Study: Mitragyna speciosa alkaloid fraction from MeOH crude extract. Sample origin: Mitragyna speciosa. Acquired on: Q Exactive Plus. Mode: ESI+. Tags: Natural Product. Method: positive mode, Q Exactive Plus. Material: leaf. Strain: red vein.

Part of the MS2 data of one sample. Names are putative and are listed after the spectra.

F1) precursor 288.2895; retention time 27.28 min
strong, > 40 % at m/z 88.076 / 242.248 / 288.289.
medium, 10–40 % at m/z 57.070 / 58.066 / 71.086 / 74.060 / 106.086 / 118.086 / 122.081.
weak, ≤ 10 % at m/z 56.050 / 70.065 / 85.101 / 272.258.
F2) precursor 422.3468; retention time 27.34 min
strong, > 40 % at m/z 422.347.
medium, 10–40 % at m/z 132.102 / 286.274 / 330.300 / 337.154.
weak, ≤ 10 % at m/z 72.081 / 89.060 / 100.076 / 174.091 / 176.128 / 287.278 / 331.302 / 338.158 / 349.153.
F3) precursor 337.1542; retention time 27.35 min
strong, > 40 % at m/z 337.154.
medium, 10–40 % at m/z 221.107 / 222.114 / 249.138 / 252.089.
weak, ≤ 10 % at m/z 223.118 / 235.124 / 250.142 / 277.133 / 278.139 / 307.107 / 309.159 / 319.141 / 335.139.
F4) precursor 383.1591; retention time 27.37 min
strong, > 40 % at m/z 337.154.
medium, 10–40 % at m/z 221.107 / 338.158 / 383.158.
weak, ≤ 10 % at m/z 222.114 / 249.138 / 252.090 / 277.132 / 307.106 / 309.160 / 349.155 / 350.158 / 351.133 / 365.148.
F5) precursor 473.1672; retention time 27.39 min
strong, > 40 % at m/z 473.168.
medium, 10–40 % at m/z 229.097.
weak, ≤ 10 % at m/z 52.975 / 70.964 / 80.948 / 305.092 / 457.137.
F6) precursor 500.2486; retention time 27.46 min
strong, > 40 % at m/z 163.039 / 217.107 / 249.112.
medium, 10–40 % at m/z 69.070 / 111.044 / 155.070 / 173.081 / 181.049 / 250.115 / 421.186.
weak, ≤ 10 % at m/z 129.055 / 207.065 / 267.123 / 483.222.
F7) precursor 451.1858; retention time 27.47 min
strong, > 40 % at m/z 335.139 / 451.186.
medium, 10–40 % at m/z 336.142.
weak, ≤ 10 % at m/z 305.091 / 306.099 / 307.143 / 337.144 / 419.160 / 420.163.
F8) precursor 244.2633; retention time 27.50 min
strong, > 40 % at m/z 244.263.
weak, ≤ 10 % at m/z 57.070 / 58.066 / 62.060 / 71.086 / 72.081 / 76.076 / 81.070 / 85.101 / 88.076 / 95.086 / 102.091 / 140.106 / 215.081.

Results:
F1 (288.2895): Composition C17H38NO2+; not identified further.
Peaks:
  57.070 C4H9+
  71.086 C5H11+
  85.101 C6H13+
  242.248 C15H32NO+
  272.258 C16H34NO2+
  288.289 C17H38NO2+ (precursor)
F2 (422.3468): Composition C22H48NO6+; not identified further.
Structure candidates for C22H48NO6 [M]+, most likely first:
  CCCCCCCCCCCC[N+](CCOCCO)(CC(O)CO)CC(O)CO (in silico) (0.16)
  something else (0.84)
Peaks:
  72.081 C4H10N+
  100.076 C5H10NO+
  132.102 C6H14NO2+
  176.128 C8H18NO3+
  286.274 C17H36NO2+
  330.300 C19H40NO3+
  422.347 C22H48NO6+ (precursor)
F3 (337.1542): Composition C20H21N2O3+; not identified further. Co-elutes with F4, which gives this ion as a fragment: possibly formed in the source.
Peaks:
  221.107 C15H13N2+
  222.114 C12H16NO3+
  235.124 C16H15N2+
  249.138 C17H17N2+
  252.089 C15H12N2O2+•
  277.133 C18H17N2O+
  307.107 C18H15N2O3+
  309.159 C19H21N2O2+
  337.154 C20H21N2O3+ (precursor)
F4 (383.1591): Best ion formula, uncertain: C21H23N2O5+.
Peaks:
  221.107 C15H13N2+
  249.138 C17H17N2+
  309.160 C19H21N2O2+
  337.154 C20H21N2O3+
  383.158 C21H23N2O5+ (precursor)
F5 (473.1672): No annotation.
F6 (500.2486): Likely formula C24H34O10 ([M+NH4]+, ion C24H38NO10+). Likely class: Benzene and substituted derivatives.
Peaks:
  69.070 C5H9+
  111.044 C6H7O2+
  129.055 C6H9O3+
  155.070 C8H11O3+
  163.039 C9H7O3+
  173.081 C8H13O4+
  181.049 C9H9O4+
  207.065 C11H11O4+
  217.107 C10H17O5+
  249.112 C14H17O4+
  267.123 C14H19O5+
  421.186 C22H29O8+
  483.222 C24H35O10+
F7 (451.1858): Unassigned.
F8 (244.2633): Composition C15H34NO+; not identified further.
Peaks:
  57.070 C4H9+
  58.066 C3H8N+
  62.060 C2H8NO+
  71.086 C5H11+
  72.081 C4H10N+
  76.076 C3H10NO+
  81.070 C6H9+
  85.101 C6H13+
  88.076 C4H10NO+
  95.086 C7H11+
  102.091 C5H12NO+
  244.263 C15H34NO+ (precursor)
